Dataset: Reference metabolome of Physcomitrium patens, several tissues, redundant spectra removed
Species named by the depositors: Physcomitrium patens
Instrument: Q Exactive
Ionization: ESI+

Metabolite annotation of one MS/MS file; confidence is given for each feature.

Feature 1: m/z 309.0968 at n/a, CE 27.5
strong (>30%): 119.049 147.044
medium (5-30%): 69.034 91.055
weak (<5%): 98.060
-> Ion formula C15H17O7+; adduct and structure open. Class: Cinnamic acids and derivatives. (p = 1.00).
Annotated peaks: m/z 147.044 C9H7O2+ | m/z 119.049 C8H7O+ | m/z 91.055 C7H7+ | m/z 69.034 C4H5O+

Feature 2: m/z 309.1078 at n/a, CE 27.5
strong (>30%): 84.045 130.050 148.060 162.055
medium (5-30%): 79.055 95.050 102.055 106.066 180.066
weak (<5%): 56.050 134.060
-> C14H17N2O6+; most likely C14H16N2O6 as [M+H]+. No structure assigned. (p = 0.95).
Ranked candidates for C14H16N2O6 [M+H]+: 2-[(2-benzamidoacetyl)amino]pentanedioic acid, O=C(O)CCC(NC(=O)CNC(=O)c1ccccc1)C(=O)O (in silico) 0.12 | 2-[(4-acetamidobenzoyl)amino]pentanedioic acid, CC(=O)Nc1ccc(C(=O)NC(CCC(=O)O)C(=O)O)cc1 0.07 | something else 0.81
Annotated peaks: m/z 180.066 C9H10NO3+ | m/z 162.055 C9H8NO2+ | m/z 148.060 C5H10NO4+ | m/z 134.060 C8H8NO+ | m/z 130.050 C5H8NO3+ | m/z 106.066 C7H8N+ | m/z 102.055 C4H8NO2+ | m/z 95.050 C6H7O+ | m/z 84.045 C4H6NO+ | m/z 79.055 C6H7+ | m/z 56.050 C3H6N+

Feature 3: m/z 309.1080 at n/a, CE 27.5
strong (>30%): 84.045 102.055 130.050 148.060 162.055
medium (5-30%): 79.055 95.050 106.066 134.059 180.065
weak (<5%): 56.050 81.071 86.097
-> C14H17N2O6+; most likely C14H16N2O6 as [M+H]+. No structure assigned. Class: Carboxylic acids and derivatives. (p = 0.95).
Ranked candidates for C14H16N2O6 [M+H]+: 2-[(2-benzamidoacetyl)amino]pentanedioic acid, O=C(O)CCC(NC(=O)CNC(=O)c1ccccc1)C(=O)O (in silico) 0.12 | 2-[(4-acetamidobenzoyl)amino]pentanedioic acid, CC(=O)Nc1ccc(C(=O)NC(CCC(=O)O)C(=O)O)cc1 0.07 | something else 0.81
Annotated peaks: m/z 180.065 C9H10NO3+ | m/z 162.055 C9H8NO2+ | m/z 148.060 C5H10NO4+ | m/z 130.050 C5H8NO3+ | m/z 106.066 C7H8N+ | m/z 102.055 C4H8NO2+ | m/z 95.050 C6H7O+ | m/z 86.097 C5H12N+ | m/z 84.045 C4H6NO+ | m/z 81.071 C6H9+ | m/z 79.055 C6H7+ | m/z 56.050 C3H6N+

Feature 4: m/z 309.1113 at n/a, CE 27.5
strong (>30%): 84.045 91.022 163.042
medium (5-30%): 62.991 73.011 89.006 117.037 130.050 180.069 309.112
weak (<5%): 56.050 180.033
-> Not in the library, but it fragments like Glutamyl-S-allylcysteine (C=CCSCC(NC(=O)CCC(N)C(=O)O)C(=O)O) offset by +18.0106 = +H2O. 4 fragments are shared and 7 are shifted. Ion formula C11H21N2O6S+. Most simply water added: a hydrated form, or a less dehydrated ion of the same compound, position undetermined. The formula is firmer than the structure.
Annotated peaks: m/z 309.112 C11H21N2O6S+ precursor | m/z 180.069 C6H14NO3S+ | m/z 163.042 C6H11O3S+ | m/z 130.050 C5H8NO3+ | m/z 117.037 C5H9OS+ | m/z 91.022 C3H7OS+ | m/z 84.045 C4H6NO+ | m/z 73.011 C3H5S+ | m/z 62.991 CH3OS+ | m/z 56.050 C3H6N+

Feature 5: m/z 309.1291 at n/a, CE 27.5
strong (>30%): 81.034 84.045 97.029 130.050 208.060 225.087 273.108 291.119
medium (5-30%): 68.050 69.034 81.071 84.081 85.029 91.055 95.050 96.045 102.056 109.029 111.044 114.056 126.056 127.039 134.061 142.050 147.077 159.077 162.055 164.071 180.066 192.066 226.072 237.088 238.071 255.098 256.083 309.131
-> C11H21N2O8+; most likely C11H20N2O8 as [M+H]+. No structure assigned. (p = 0.96).
Ranked candidates for C11H20N2O8 [M+H]+: NC(=O)CCC(NCC(=O)C(O)C(O)C(O)CO)C(=O)O 0.45 | NC(=O)CCC(NC(C=O)C(O)C(O)C(O)CO)C(=O)O (in silico) 0.03 | something else 0.52
Annotated peaks: m/z 309.131 C11H21N2O8+ precursor | m/z 291.119 C11H19N2O7+ | m/z 273.108 C11H17N2O6+ | m/z 255.098 C11H15N2O5+ | m/z 238.071 C11H12NO5+ | m/z 237.088 C11H13N2O4+ | m/z 226.072 C10H12NO5+ | m/z 225.087 C10H13N2O4+ | m/z 208.060 C10H10NO4+ | m/z 192.066 C10H10NO3+ | m/z 180.066 C9H10NO3+ | m/z 164.071 C9H10NO2+ | m/z 162.055 C9H8NO2+ | m/z 159.077 C6H11N2O3+ | m/z 147.077 C5H11N2O3+ | m/z 142.050 C6H8NO3+ | m/z 134.061 C8H8NO+ | m/z 130.050 C5H8NO3+ | m/z 127.039 C6H7O3+ | m/z 126.056 C6H8NO2+ | m/z 114.056 C5H8NO2+ | m/z 111.044 C6H7O2+ | m/z 109.029 C6H5O2+ | m/z 102.056 C4H8NO2+ | m/z 97.029 C5H5O2+ | m/z 96.045 C5H6NO+ | m/z 95.050 C6H7O+ | m/z 91.055 C7H7+ | m/z 85.029 C4H5O2+ | m/z 84.081 C5H10N+ | m/z 84.045 C4H6NO+ | m/z 81.071 C6H9+ | m/z 81.034 C5H5O+ | m/z 69.034 C4H5O+ | m/z 68.050 C4H6N+

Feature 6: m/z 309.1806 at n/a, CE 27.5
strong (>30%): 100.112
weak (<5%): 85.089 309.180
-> C16H25N2O4+; most likely C16H24N2O4 as [M+H]+. No structure assigned. Class: Carboxylic acids and derivatives. (p = 0.96).
Ranked candidates for C16H24N2O4 [M+H]+: CC(C)C(C(=O)NC(Cc1ccc(O)cc1)C(=O)O)N(C)C (in silico) 0.17 | something else 0.83
Annotated peaks: m/z 309.180 C16H25N2O4+ precursor | m/z 100.112 C6H14N+

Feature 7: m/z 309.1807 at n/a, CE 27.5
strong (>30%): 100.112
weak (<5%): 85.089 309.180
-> C16H25N2O4+; most likely C16H24N2O4 as [M+H]+. No structure assigned. Class: Carboxylic acids and derivatives. (p = 0.96).
Ranked candidates for C16H24N2O4 [M+H]+: CC(C)C(C(=O)NC(Cc1ccc(O)cc1)C(=O)O)N(C)C (in silico) 0.17 | something else 0.83
Annotated peaks: m/z 309.180 C16H25N2O4+ precursor | m/z 100.112 C6H14N+

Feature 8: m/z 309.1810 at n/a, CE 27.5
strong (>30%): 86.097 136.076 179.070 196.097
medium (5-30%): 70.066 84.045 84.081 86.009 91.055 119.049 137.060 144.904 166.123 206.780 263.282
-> Level 3: related to the [M+H]+ ion of Ile-Tyr, CCC(C)C(N)C(=O)NC(Cc1ccc(O)cc1)C(=O)O, with +CH2 (+14.0157 Da). (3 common, 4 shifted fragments) Ion C16H25N2O4+, neutral C16H24N2O4. The formula is firmer than the structure.
Annotated peaks: m/z 196.097 C10H14NO3+ | m/z 179.070 C10H11O3+ | m/z 137.060 C8H9O2+ | m/z 136.076 C8H10NO+ | m/z 119.049 C8H7O+ | m/z 91.055 C7H7+ | m/z 86.097 C5H12N+ | m/z 84.081 C5H10N+ | m/z 70.066 C4H8N+

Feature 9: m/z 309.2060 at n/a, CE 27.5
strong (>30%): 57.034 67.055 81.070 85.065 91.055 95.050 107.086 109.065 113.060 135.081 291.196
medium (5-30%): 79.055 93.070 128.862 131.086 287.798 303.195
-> Ion formula C18H29O4+; adduct and structure open. (p = 0.97).
Ranked candidates for C18H28O4 [M+H]+: 9-L1-PhytoP (LMFA02030005), CCC1=C(C=CC(O)CCCCCCCC(=O)O)CCC1=O 0.11 | something else 0.89
Annotated peaks: m/z 291.196 C18H27O3+ | m/z 135.081 C9H11O+ | m/z 131.086 C10H11+ | m/z 113.060 C6H9O2+ | m/z 109.065 C7H9O+ | m/z 107.086 C8H11+ | m/z 95.050 C6H7O+ | m/z 93.070 C7H9+ | m/z 91.055 C7H7+ | m/z 85.065 C5H9O+ | m/z 81.070 C6H9+ | m/z 79.055 C6H7+ | m/z 67.055 C5H7+ | m/z 57.034 C3H5O+

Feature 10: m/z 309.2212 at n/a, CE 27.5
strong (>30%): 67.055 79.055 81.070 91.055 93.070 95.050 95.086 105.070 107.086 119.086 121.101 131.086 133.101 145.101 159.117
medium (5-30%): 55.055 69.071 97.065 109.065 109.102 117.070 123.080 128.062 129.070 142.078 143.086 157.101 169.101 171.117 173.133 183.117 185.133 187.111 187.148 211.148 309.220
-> Ion formula C22H29O+; adduct and structure open. (p = 0.97).
Annotated peaks: m/z 309.220 C22H29O+ precursor | m/z 211.148 C16H19+ | m/z 187.148 C14H19+ | m/z 185.133 C14H17+ | m/z 183.117 C14H15+ | m/z 173.133 C13H17+ | m/z 171.117 C13H15+ | m/z 169.101 C13H13+ | m/z 159.117 C12H15+ | m/z 157.101 C12H13+ | m/z 145.101 C11H13+ | m/z 143.086 C11H11+ | m/z 142.078 C11H10+• | m/z 133.101 C10H13+ | m/z 131.086 C10H11+ | m/z 129.070 C10H9+ | m/z 128.062 C10H8+• | m/z 123.080 C8H11O+ | m/z 121.101 C9H13+ | m/z 119.086 C9H11+ | m/z 117.070 C9H9+ | m/z 109.102 C8H13+ | m/z 109.065 C7H9O+ | m/z 107.086 C8H11+ | m/z 105.070 C8H9+ | m/z 97.065 C6H9O+ | m/z 95.086 C7H11+ | m/z 95.050 C6H7O+ | m/z 93.070 C7H9+ | m/z 91.055 C7H7+ | m/z 81.070 C6H9+ | m/z 79.055 C6H7+ | m/z 69.071 C5H9+ | m/z 67.055 C5H7+ | m/z 55.055 C4H7+

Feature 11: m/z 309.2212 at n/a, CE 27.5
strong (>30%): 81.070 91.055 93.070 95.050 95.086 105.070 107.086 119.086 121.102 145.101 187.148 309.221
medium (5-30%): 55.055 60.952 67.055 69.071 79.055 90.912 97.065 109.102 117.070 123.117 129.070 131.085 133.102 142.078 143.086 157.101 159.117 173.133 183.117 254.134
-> Ion formula C22H29O+; adduct and structure open. (p = 0.97).
Annotated peaks: m/z 309.221 C22H29O+ precursor | m/z 187.148 C14H19+ | m/z 183.117 C14H15+ | m/z 173.133 C13H17+ | m/z 159.117 C12H15+ | m/z 157.101 C12H13+ | m/z 145.101 C11H13+ | m/z 143.086 C11H11+ | m/z 142.078 C11H10+• | m/z 133.102 C10H13+ | m/z 131.085 C10H11+ | m/z 129.070 C10H9+ | m/z 123.117 C9H15+ | m/z 121.102 C9H13+ | m/z 119.086 C9H11+ | m/z 117.070 C9H9+ | m/z 109.102 C8H13+ | m/z 107.086 C8H11+ | m/z 105.070 C8H9+ | m/z 97.065 C6H9O+ | m/z 95.086 C7H11+ | m/z 95.050 C6H7O+ | m/z 93.070 C7H9+ | m/z 91.055 C7H7+ | m/z 81.070 C6H9+ | m/z 79.055 C6H7+ | m/z 69.071 C5H9+ | m/z 67.055 C5H7+ | m/z 55.055 C4H7+

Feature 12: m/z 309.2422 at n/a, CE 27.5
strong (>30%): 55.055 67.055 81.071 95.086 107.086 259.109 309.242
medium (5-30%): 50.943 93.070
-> Ion formula C19H33O3+; adduct and structure open. (p = 0.99).
Ranked candidates for C19H34O4 [M+H-H2O]+: Avocadyne Acetate, C#CCCCCCCCCCCCC(O)CC(O)COC(C)=O 0.15 | something else 0.85
Annotated peaks: m/z 309.242 C19H33O3+ precursor | m/z 107.086 C8H11+ | m/z 95.086 C7H11+ | m/z 93.070 C7H9+ | m/z 81.071 C6H9+ | m/z 67.055 C5H7+ | m/z 55.055 C4H7+

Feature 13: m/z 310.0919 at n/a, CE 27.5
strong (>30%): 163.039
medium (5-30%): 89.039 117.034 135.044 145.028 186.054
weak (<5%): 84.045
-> Ion formula C14H16NO7+; adduct and structure open. (p = 1.00).
Annotated peaks: m/z 186.054 C11H8NO2+ | m/z 163.039 C9H7O3+ | m/z 145.028 C9H5O2+ | m/z 135.044 C8H7O2+ | m/z 117.034 C8H5O+ | m/z 89.039 C7H5+ | m/z 84.045 C4H6NO+

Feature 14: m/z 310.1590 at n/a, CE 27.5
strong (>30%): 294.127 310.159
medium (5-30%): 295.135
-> Ion formula probably C23H20N+. (p = 0.74).
Annotated peaks: m/z 310.159 C23H20N+ precursor | m/z 295.135 C22H17N+• | m/z 294.127 C22H16N+

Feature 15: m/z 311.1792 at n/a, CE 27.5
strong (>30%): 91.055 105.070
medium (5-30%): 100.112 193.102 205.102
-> The ion is best explained as C24H23+.
Annotated peaks: m/z 205.102 C16H13+ | m/z 193.102 C15H13+ | m/z 105.070 C8H9+ | m/z 91.055 C7H7+

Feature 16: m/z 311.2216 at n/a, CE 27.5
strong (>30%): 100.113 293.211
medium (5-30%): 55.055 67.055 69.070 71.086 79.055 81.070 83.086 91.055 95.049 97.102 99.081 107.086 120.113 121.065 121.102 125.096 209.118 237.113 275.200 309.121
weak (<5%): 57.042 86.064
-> Ion formula C18H31O4+; adduct and structure open. (p = 0.99).
Annotated peaks: m/z 293.211 C18H29O3+ | m/z 209.118 C12H17O3+ | m/z 125.096 C8H13O+ | m/z 121.102 C9H13+ | m/z 121.065 C8H9O+ | m/z 107.086 C8H11+ | m/z 99.081 C6H11O+ | m/z 97.102 C7H13+ | m/z 95.049 C6H7O+ | m/z 91.055 C7H7+ | m/z 83.086 C6H11+ | m/z 81.070 C6H9+ | m/z 79.055 C6H7+ | m/z 71.086 C5H11+ | m/z 69.070 C5H9+ | m/z 67.055 C5H7+ | m/z 55.055 C4H7+

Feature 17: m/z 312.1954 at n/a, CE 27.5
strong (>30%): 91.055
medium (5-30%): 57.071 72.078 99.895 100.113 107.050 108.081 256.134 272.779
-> Ion formula C20H26NO2+; adduct and structure open. (p = 0.97).
Annotated peaks: m/z 256.134 C16H18NO2+ | m/z 108.081 C7H10N+ | m/z 107.050 C7H7O+ | m/z 100.113 C6H14N+ | m/z 91.055 C7H7+ | m/z 57.071 C4H9+

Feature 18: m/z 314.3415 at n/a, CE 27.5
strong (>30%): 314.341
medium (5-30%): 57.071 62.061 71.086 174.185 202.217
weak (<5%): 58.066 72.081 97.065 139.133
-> C20H44NO+; most likely C20H43NO as [M+H]+. No structure assigned. Class: Organonitrogen compounds. (p = 0.94).
Ranked candidates for C20H43NO [M+H]+: 2-[decyl(octyl)amino]ethanol, CCCCCCCCCCN(CCO)CCCCCCCC 0.44 | something else 0.56
Annotated peaks: m/z 314.341 C20H44NO+ precursor | m/z 202.217 C12H28NO+ | m/z 174.185 C10H24NO+ | m/z 72.081 C4H10N+ | m/z 71.086 C5H11+ | m/z 62.061 C2H8NO+ | m/z 58.066 C3H8N+ | m/z 57.071 C4H9+
